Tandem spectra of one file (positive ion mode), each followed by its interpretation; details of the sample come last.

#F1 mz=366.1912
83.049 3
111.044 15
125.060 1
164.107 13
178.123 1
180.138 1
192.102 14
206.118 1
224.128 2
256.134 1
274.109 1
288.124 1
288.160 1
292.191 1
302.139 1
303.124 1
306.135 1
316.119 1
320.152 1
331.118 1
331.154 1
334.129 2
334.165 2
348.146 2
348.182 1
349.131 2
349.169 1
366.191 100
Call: Ion formula C19H28NO6+; adduct and structure open. Retention 4.6 min.
Fragment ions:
- 83.049: C5H7O+
- 111.044: C6H7O2+
- 125.060: C7H9O2+
- 164.107: C10H14NO+
- 178.123: C11H16NO+
- 180.138: C11H18NO+
- 192.102: C11H14NO2+
- 206.118: C12H16NO2+
- 224.128: C12H18NO3+
- 256.134: C16H18NO2+
- 288.124: C16H18NO4+ (C3H10O2 lost)
- 288.160: C17H22NO3+ (C2H6O3 lost)
- 292.191: C17H26NO3+ (C2H2O3 lost)
- 302.139: C17H20NO4+ (C2H8O2 lost)
- 331.154: C19H23O5+ (H2O + NH3 lost)
- 334.165: C18H24NO5+ (CH4O lost)
- 348.182: C19H26NO5+ (H2O lost)
- 366.191: precursor

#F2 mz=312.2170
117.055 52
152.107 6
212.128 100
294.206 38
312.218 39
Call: Ion formula C17H30NO4+; adduct and structure open. Retention 4.6 min.
Fragment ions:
- 117.055: C5H9O3+
- 152.107: C9H14NO+
- 212.128: C11H18NO3+
- 294.206: C17H28NO3+ (H2O lost)
- 312.218: precursor

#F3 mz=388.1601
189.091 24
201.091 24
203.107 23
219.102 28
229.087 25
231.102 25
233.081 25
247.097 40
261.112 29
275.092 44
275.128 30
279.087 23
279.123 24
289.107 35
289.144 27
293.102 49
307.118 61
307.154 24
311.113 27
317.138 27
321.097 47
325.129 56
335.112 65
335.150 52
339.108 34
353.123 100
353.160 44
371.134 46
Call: Ion formula C17H26NO9+; adduct and structure open. Retention 4.6 min.
Fragment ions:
- 189.091: C12H13O2+
- 201.091: C13H13O2+
- 203.107: C13H15O2+
- 219.102: C13H15O3+
- 229.087: C14H13O3+
- 231.102: C14H15O3+
- 247.097: C14H15O4+
- 261.112: C15H17O4+
- 275.092: C15H15O5+
- 275.128: C16H19O4+
- 279.087: C14H15O6+
- 279.123: C15H19O5+
- 289.107: C16H17O5+ (CH9NO4 lost)
- 293.102: C15H17O6+ (C2H9NO3 lost)
- 307.118: C16H19O6+ (CH7NO3 lost)
- 311.113: C15H19O7+ (C2H7NO2 lost)
- 321.097: C16H17O7+ (CH9NO2 lost)
- 325.129: C16H21O7+ (CH5NO2 lost)
- 335.112: C17H19O7+ (2 H2O + NH3 lost)
- 339.108: C16H19O8+ (CH7NO lost)
- 353.123: C17H21O8+ (H2O + NH3 lost)
- 371.134: C17H23O9+ (NH3 lost)

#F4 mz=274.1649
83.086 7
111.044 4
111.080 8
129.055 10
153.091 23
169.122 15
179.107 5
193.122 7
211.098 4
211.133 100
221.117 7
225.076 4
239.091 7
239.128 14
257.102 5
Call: Ion C13H24NO5+, likely [M+NH4]+ of C13H20O5; structure open. Retention 4.6 min.
Fragment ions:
- 83.086: C6H11+
- 111.044: C6H7O2+
- 111.080: C7H11O+
- 129.055: C6H9O3+
- 153.091: C9H13O2+
- 169.122: C10H17O2+
- 179.107: C11H15O2+ (C2H9NO3 lost)
- 193.122: C12H17O2+ (CH7NO3 lost)
- 211.098: C11H15O4+ (C2H9NO lost)
- 211.133: C12H19O3+ (CH5NO2 lost)
- 221.117: C13H17O3+ (2 H2O + NH3 lost)
- 239.128: C13H19O4+ (H2O + NH3 lost)

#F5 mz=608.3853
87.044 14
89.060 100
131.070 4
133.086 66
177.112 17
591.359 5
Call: Tentative: HO-PEG13-OH (C26H54O14, [M+NH4]+), OCCOCCOCCOCCOCCOCCOCCOCCOCCOCCOCCOCCOCCO, or a close isomer. Retention 4.6 min.
Fragment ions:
- 87.044: C4H7O2+
- 89.060: C4H9O2+
- 133.086: C6H13O3+
- 177.112: C8H17O4+

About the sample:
Instrument: Q Exactive
Study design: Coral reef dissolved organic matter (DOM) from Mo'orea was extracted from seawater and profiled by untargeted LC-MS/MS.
Method: Q Exactive LC-MS/MS, PPL extract
Run type: standard
Data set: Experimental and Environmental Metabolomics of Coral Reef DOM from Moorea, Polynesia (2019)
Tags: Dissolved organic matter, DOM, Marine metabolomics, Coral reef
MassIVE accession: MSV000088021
